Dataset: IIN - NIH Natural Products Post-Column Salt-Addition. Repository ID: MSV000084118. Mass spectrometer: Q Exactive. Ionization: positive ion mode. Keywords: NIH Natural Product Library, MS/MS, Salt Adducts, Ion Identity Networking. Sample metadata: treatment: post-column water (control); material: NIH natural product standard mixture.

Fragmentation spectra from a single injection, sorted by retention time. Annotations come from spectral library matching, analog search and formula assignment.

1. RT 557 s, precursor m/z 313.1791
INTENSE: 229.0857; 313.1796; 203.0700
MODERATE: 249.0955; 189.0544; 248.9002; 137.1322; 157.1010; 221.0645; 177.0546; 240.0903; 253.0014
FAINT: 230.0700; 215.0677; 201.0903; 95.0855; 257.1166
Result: C20H25O3+; most likely C20H24O3 as [M+H]+. No structure assigned.
Possible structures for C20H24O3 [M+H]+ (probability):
- 27% CC(C)=CCCC1(C)c2c(c3c(C)cccc3oc2=O)OC1C
- 3% C=CC1(C)CC(CC(C)C)Oc2c1c(=O)oc1cccc(C)c21 (in silico)
- 70% not listed
Annotated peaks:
- 95.0855 C7H11+
- 137.1322 C10H17+
- 157.1010 C12H13+
- 177.0546 C10H9O3+
- 189.0544 C11H9O3+
- 201.0903 C13H13O2+
- 203.0700 C12H11O3+
- 229.0857 C14H13O3+ (loss of C6H12)
- 257.1166 C16H17O3+ (loss of C4H8)
- 313.1796 precursor

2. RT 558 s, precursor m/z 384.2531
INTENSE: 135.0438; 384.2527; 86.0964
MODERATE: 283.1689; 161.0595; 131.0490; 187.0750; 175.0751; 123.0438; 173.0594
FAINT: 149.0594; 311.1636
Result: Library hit: guineensine; C24H33NO3; [M+H]+; CC(C)CNC(=O)C=CC=CCCCCCCC=Cc1ccc2c(c1)OCO2. The spectrum does not place double bonds or branches. (Organoheterocyclic compounds > Benzodioxoles).
Annotated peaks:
- 86.0964 C5H12N+
- 123.0438 C7H7O2+
- 131.0490 C9H7O+
- 135.0438 C8H7O2+
- 149.0594 C9H9O2+
- 161.0595 C10H9O2+
- 173.0594 C11H9O2+
- 175.0751 C11H11O2+
- 187.0750 C12H11O2+
- 283.1689 C19H23O2+
- 311.1636 C20H23O3+ (loss of C4H11N)
- 384.2527 precursor

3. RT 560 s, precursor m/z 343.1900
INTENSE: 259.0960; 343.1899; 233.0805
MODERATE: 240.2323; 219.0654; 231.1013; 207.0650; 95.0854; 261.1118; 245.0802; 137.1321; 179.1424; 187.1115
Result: C21H27O4+; most likely C21H26O4 as [M+H]+. No structure assigned.
Possible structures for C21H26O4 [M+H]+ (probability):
- 18% COc1cc(C)c2c3c(c(=O)oc2c1)C(C)(CCC=C(C)C)C(C)O3 (in silico)
- 3% C=CC(C)(CCC=C(C)C)c1c(OC)cc(OC)c2ccc(=O)oc12 (in silico)
- 79% not listed
Annotated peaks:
- 95.0854 C7H11+
- 137.1321 C10H17+
- 179.1424 C12H19O+
- 187.1115 C13H15O+
- 207.0650 C11H11O4+
- 219.0654 C12H11O4+
- 231.1013 C14H15O3+
- 233.0805 C13H13O4+
- 245.0802 C14H13O4+ (loss of C7H14)
- 259.0960 C15H15O4+ (loss of C6H12)
- 261.1118 C15H17O4+ (loss of C6H10)
- 343.1899 precursor

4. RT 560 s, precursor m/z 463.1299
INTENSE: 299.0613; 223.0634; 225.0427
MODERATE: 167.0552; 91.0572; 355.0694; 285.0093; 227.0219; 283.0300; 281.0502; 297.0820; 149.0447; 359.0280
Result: Composition C23H22F3N2O3S+; not identified further.
Annotated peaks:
- 91.0572 C4H11S+
- 299.0613 C16H9F2N2O2+
- 355.0694 C19H10F3N2O2+
- 359.0280 C17H9F2N2O3S+

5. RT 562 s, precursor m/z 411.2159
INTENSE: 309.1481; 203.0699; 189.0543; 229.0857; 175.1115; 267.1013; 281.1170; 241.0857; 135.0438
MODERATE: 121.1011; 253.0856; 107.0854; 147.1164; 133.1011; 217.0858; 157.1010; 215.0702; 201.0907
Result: Tentative composition C25H31O5+.
Annotated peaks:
- 107.0854 C8H11+
- 121.1011 C9H13+
- 133.1011 C10H13+
- 135.0438 C8H7O2+
- 147.1164 C11H15+
- 157.1010 C12H13+
- 175.1115 C12H15O+
- 189.0543 C11H9O3+
- 201.0907 C13H13O2+
- 203.0699 C12H11O3+
- 215.0702 C13H11O3+
- 217.0858 C13H13O3+
- 229.0857 C14H13O3+
- 241.0857 C15H13O3+
- 253.0856 C16H13O3+
- 267.1013 C17H15O3+
- 281.1170 C18H17O3+
- 309.1481 C20H21O3+

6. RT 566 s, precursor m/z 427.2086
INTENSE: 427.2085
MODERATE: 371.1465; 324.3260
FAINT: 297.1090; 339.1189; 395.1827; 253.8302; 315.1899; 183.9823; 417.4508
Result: C23H32NaO6+; most likely C23H32O6 as [M+Na]+. No structure assigned.
Annotated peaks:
- 297.1090 C16H18NaO4+
- 339.1189 C18H20NaO5+ (loss of C5H12O)
- 371.1465 C19H24NaO6+ (loss of C4H8)
- 395.1827 C22H28NaO5+ (loss of CH4O)
- 427.2085 precursor

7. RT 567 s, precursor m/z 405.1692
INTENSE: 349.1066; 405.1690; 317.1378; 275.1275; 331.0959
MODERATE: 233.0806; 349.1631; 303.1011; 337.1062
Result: Composition C25H25O5+; not identified further. Likely class: Isoflavonoids.
Annotated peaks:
- 233.0806 C13H13O4+
- 275.1275 C16H19O4+
- 303.1011 C20H15O3+
- 317.1378 C18H21O5+ (loss of C7H4)
- 331.0959 C21H15O4+ (loss of C4H10O)
- 337.1062 C20H17O5+ (loss of C5H8)
- 349.1066 C21H17O5+ (loss of C4H8)
- 405.1690 precursor

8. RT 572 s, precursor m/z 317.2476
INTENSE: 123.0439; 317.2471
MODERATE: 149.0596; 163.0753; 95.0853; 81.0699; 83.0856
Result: Composition C21H33O2+; not identified further.
Annotated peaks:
- 81.0699 C6H9+
- 83.0856 C6H11+
- 95.0853 C7H11+
- 123.0439 C7H7O2+
- 149.0596 C9H9O2+
- 163.0753 C10H11O2+
- 317.2471 precursor

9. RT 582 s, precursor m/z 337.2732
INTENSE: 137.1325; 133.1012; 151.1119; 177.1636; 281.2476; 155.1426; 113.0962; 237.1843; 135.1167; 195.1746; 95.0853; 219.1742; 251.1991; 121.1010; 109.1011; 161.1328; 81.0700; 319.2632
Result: Composition C21H37O3+; not identified further.
Annotated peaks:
- 81.0700 C6H9+
- 95.0853 C7H11+
- 109.1011 C8H13+
- 113.0962 C7H13O+
- 121.1010 C9H13+
- 133.1012 C10H13+
- 135.1167 C10H15+
- 137.1325 C10H17+
- 151.1119 C10H15O+
- 155.1426 C10H19O+
- 161.1328 C12H17+
- 177.1636 C13H21+
- 195.1746 C13H23O+
- 219.1742 C15H23O+
- 237.1843 C15H25O2+
- 281.2476 C18H33O2+ (loss of C3H4O)
- 319.2632 C21H35O2+ (loss of H2O)

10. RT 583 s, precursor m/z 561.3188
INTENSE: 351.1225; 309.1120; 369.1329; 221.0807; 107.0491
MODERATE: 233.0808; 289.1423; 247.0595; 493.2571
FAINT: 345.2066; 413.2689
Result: C35H45O6+; most likely C35H44O6 as [M+H]+. No structure assigned. Likely class: Phenylpropanoic acids.
Possible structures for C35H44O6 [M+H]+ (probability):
- 29% Brasiliensophyllic acid b, C=C(C)C1CC(CC2(CC=C(C)C)C(=O)C3=C(OC(C)C(C)C3=O)C(C(CC(=O)O)c3ccccc3)=C2O)C1(C)C
- 22% C=C(C)C(CC=C(C)C)CC1(CC=C(C)C)C(=O)C(C(CC(=O)O)c2ccccc2)=C(O)C2=C1OC(C)C(C)C2=O
- 49% not listed
Annotated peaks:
- 107.0491 C7H7O+
- 221.0807 C12H13O4+
- 233.0808 C13H13O4+
- 247.0595 C13H11O5+
- 289.1423 C17H21O4+
- 309.1120 C19H17O4+
- 345.2066 C21H29O4+
- 351.1225 C21H19O5+
- 369.1329 C21H21O6+
- 413.2689 C26H37O4+
- 493.2571 C30H37O6+ (loss of C5H8)

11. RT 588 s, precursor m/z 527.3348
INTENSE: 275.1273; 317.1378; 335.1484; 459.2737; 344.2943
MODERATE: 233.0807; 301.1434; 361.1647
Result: C32H47O6+; most likely C32H46O6 as [M+H]+. No structure assigned.
Possible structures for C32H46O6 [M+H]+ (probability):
- 45% C=C(C)C(CC=C(C)C)CC1(CC=C(C)C)C(=O)C2=C(OC(C)C(C)C2=O)C(C(CCC)CC(=O)O)=C1O
- 14% Inophylloidic acid, C=C(C)CCC1(CC2CC(C(=C)C)C2(C)C)C(=O)C(C(CCC)CC(=O)O)=C2OC(C)C(C)C(=O)C2=C1O
- 12% C=C(C)CCC(CC1(CC=C(C)C)C(=O)C(C(CCC)CC(=O)O)=C(O)C2=C1OC(C)C(C)C2=O)C(=C)C
- 29% not listed
Annotated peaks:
- 233.0807 C13H13O4+
- 275.1273 C16H19O4+
- 301.1434 C18H21O4+
- 317.1378 C18H21O5+
- 335.1484 C18H23O6+
- 361.1647 C20H25O6+
- 459.2737 C27H39O6+ (loss of C5H8)

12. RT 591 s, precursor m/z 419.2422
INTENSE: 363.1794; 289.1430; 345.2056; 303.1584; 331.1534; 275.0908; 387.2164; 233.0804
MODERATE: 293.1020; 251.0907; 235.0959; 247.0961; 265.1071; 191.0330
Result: Composition C24H35O6+; not identified further. Likely class: Benzopyrans.
Annotated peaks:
- 191.0330 C10H7O4+
- 233.0804 C13H13O4+
- 235.0959 C13H15O4+
- 247.0961 C14H15O4+
- 251.0907 C13H15O5+
- 265.1071 C14H17O5+
- 275.0908 C15H15O5+
- 289.1430 C17H21O4+
- 293.1020 C15H17O6+
- 303.1584 C18H23O4+
- 331.1534 C19H23O5+ (loss of C5H12O)
- 345.2056 C21H29O4+ (loss of C3H6O2)
- 363.1794 C20H27O6+ (loss of C4H8)
- 387.2164 C23H31O5+ (loss of CH4O)

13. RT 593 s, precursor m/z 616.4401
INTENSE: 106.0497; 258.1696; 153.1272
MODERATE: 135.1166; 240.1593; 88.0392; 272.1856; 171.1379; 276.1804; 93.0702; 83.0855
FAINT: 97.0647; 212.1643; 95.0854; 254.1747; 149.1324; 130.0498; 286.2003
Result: Composition C33H62NO9+; not identified further. Likely class: Carboxylic acids and derivatives.
Annotated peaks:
- 83.0855 C6H11+
- 88.0392 C3H6NO2+
- 93.0702 C7H9+
- 95.0854 C7H11+
- 97.0647 C6H9O+
- 106.0497 C3H8NO3+
- 130.0498 C5H8NO3+
- 135.1166 C10H15+
- 149.1324 C11H17+
- 153.1272 C10H17O+
- 171.1379 C10H19O2+
- 212.1643 C12H22NO2+
- 240.1593 C13H22NO3+
- 254.1747 C14H24NO3+
- 258.1696 C13H24NO4+
- 272.1856 C14H26NO4+
- 276.1804 C13H26NO5+
- 286.2003 C15H28NO4+

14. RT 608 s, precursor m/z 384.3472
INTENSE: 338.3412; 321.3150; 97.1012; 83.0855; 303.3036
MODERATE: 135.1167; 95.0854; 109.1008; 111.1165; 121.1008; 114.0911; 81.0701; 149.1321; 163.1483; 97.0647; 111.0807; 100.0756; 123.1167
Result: C23H46NO3+; most likely C23H45NO3 as [M+H]+. No structure assigned.
Possible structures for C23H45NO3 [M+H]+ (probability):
- 14% 23-amino-23-oxotricosanoic acid, NC(=O)CCCCCCCCCCCCCCCCCCCCCC(=O)O
- 86% not listed
Annotated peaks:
- 81.0701 C6H9+
- 83.0855 C6H11+
- 95.0854 C7H11+
- 97.0647 C6H9O+
- 97.1012 C7H13+
- 100.0756 C5H10NO+
- 109.1008 C8H13+
- 111.0807 C7H11O+
- 111.1165 C8H15+
- 114.0911 C6H12NO+
- 121.1008 C9H13+
- 123.1167 C9H15+
- 135.1167 C10H15+
- 149.1321 C11H17+
- 163.1483 C12H19+
- 303.3036 C22H39+ (loss of CH7NO3)
- 321.3150 C22H41O+ (loss of CH5NO2)
- 338.3412 C22H44NO+ (loss of CH2O2)

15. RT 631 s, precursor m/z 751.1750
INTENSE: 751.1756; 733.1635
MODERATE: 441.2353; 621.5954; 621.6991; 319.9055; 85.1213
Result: Formula C30H36ClFN2O17 ([M+H]+), rings plus double bonds: 13. No structure assigned.
Annotated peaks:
- 733.1635 C30H35ClFN2O16+ (loss of H2O)
- 751.1756 precursor

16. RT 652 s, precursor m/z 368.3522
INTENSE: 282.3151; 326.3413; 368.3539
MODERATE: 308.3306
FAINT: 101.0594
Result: Composition C23H46NO2+; not identified further.
Annotated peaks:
- 101.0594 C5H9O2+
- 282.3151 C19H40N+ (loss of C4H6O2)
- 308.3306 C21H42N+ (loss of C2H4O2)
- 326.3413 C21H44NO+ (loss of C2H2O)
- 368.3539 precursor

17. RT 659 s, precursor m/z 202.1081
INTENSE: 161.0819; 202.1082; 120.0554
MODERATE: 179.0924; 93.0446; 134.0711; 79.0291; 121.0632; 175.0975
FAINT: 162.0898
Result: Composition C10H12N5+; not identified further.
Annotated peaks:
- 79.0291 C4H3N2+
- 93.0446 C5H5N2+
- 120.0554 C6H6N3+ (loss of C4H6N2)
- 134.0711 C7H8N3+ (loss of C3H4N2)
- 161.0819 C8H9N4+ (loss of C2H3N)
- 175.0975 C9H11N4+ (loss of HCN)
- 202.1082 precursor

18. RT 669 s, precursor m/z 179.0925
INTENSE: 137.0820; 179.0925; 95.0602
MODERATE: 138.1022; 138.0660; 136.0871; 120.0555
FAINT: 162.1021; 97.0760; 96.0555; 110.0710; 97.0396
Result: Composition C8H11N4O+; not identified further.
Annotated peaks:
- 95.0602 C5H7N2+ (loss of C3H4N2O)
- 96.0555 C4H6N3+ (loss of C4H5NO)
- 97.0396 C4H5N2O+ (loss of C4H6N2)
- 97.0760 C5H9N2+ (loss of C3H2N2O)
- 110.0710 C5H8N3+ (loss of C3H3NO)
- 120.0555 C6H6N3+ (loss of C2H5NO)
- 136.0871 C7H10N3+ (loss of HNCO)
- 137.0820 C6H9N4+ (loss of C2H2O)
- 138.0660 C6H8N3O+ (loss of C2H3N)
- 179.0925 precursor

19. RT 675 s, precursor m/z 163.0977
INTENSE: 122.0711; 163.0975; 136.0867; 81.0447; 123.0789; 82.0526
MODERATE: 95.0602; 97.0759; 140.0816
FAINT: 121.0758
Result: Composition C8H11N4+; not identified further.
Annotated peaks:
- 81.0447 C4H5N2+ (loss of C4H6N2)
- 95.0602 C5H7N2+ (loss of C3H4N2)
- 97.0759 C5H9N2+ (loss of C3H2N2)
- 121.0758 C7H9N2+ (loss of CH2N2)
- 122.0711 C6H8N3+ (loss of C2H3N)
- 123.0789 C6H9N3+•
- 136.0867 C7H10N3+ (loss of HCN)
- 163.0975 precursor

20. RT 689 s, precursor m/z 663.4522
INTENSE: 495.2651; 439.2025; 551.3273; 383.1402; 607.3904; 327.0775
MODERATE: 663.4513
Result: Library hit: Tris(2,4-di-tert-butylphenyl)phosphate; C42H63O4P; [M+H]+; CC(C)(C)c1ccc(OP(=O)(Oc2ccc(C(C)(C)C)cc2C(C)(C)C)Oc2ccc(C(C)(C)C)cc2C(C)(C)C)c(C(C)(C)C)c1. (Organic acids and derivatives > Organic phosphoric acids and derivatives).
Annotated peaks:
- 383.1402 C22H24O4P+
- 439.2025 C26H32O4P+
- 495.2651 C30H40O4P+
- 551.3273 C34H48O4P+
- 607.3904 C38H56O4P+ (loss of C4H8)
- 663.4513 precursor

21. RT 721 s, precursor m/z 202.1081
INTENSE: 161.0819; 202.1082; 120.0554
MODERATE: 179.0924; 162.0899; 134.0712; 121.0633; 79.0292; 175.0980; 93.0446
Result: Composition C10H12N5+; not identified further.
Annotated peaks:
- 79.0292 C4H3N2+
- 93.0446 C5H5N2+
- 120.0554 C6H6N3+ (loss of C4H6N2)
- 134.0712 C7H8N3+ (loss of C3H4N2)
- 161.0819 C8H9N4+ (loss of C2H3N)
- 175.0980 C9H11N4+ (loss of HCN)
- 202.1082 precursor

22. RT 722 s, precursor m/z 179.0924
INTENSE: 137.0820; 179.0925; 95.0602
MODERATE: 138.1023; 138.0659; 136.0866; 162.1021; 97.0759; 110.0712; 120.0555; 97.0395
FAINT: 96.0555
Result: Composition C8H11N4O+; not identified further.
Annotated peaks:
- 95.0602 C5H7N2+ (loss of C3H4N2O)
- 96.0555 C4H6N3+ (loss of C4H5NO)
- 97.0395 C4H5N2O+ (loss of C4H6N2)
- 97.0759 C5H9N2+ (loss of C3H2N2O)
- 110.0712 C5H8N3+ (loss of C3H3NO)
- 120.0555 C6H6N3+ (loss of C2H5NO)
- 136.0866 C7H10N3+ (loss of HNCO)
- 137.0820 C6H9N4+ (loss of C2H2O)
- 138.0659 C6H8N3O+ (loss of C2H3N)
- 179.0925 precursor

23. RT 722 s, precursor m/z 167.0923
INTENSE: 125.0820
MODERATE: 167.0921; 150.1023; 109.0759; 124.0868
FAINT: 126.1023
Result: C7H11N4O+; most likely C7H10N4O as [M+H]+. No structure assigned. Likely class: Organonitrogen compounds.
Possible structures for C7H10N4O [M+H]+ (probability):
- 9% CC(=O)Nc1nc(C)nc(C)n1 (in silico)
- 5% CC(=O)Nc1nnc(C)c(C)n1 (in silico)
- 4% N-(4-amino-2-methylpyrimidin-5-yl)acetamide, CC(=O)Nc1cnc(C)nc1N
- 82% not listed
Annotated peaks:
- 109.0759 C6H9N2+ (loss of CH2N2O)
- 124.0868 C6H10N3+ (loss of HNCO)
- 125.0820 C5H9N4+ (loss of C2H2O)
- 167.0921 precursor

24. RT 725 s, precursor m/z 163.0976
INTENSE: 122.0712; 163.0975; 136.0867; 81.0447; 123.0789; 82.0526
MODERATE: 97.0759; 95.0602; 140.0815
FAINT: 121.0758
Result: Composition C8H11N4+; not identified further.
Annotated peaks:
- 81.0447 C4H5N2+ (loss of C4H6N2)
- 95.0602 C5H7N2+ (loss of C3H4N2)
- 97.0759 C5H9N2+ (loss of C3H2N2)
- 121.0758 C7H9N2+ (loss of CH2N2)
- 122.0712 C6H8N3+ (loss of C2H3N)
- 123.0789 C6H9N3+•
- 136.0867 C7H10N3+ (loss of HCN)
- 163.0975 precursor

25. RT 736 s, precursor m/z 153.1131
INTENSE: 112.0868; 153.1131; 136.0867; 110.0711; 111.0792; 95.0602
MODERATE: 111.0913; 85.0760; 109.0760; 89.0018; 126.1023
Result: Composition C7H13N4+; not identified further.
Annotated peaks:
- 85.0760 C4H9N2+ (loss of C3H4N2)
- 95.0602 C5H7N2+ (loss of C2H6N2)
- 109.0760 C6H9N2+ (loss of CH4N2)
- 110.0711 C5H8N3+ (loss of C2H5N)
- 111.0913 C6H11N2+ (loss of CH2N2)
- 112.0868 C5H10N3+ (loss of C2H3N)
- 126.1023 C6H12N3+ (loss of HCN)
- 136.0867 C7H10N3+ (loss of NH3)
- 153.1131 precursor

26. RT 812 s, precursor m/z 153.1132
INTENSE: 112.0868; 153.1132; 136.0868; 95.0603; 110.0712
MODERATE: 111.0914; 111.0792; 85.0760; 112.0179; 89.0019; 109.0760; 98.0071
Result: Composition C7H13N4+; not identified further.
Annotated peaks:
- 85.0760 C4H9N2+ (loss of C3H4N2)
- 95.0603 C5H7N2+ (loss of C2H6N2)
- 109.0760 C6H9N2+ (loss of CH4N2)
- 110.0712 C5H8N3+ (loss of C2H5N)
- 111.0914 C6H11N2+ (loss of CH2N2)
- 112.0868 C5H10N3+ (loss of C2H3N)
- 136.0868 C7H10N3+ (loss of NH3)
- 153.1132 precursor
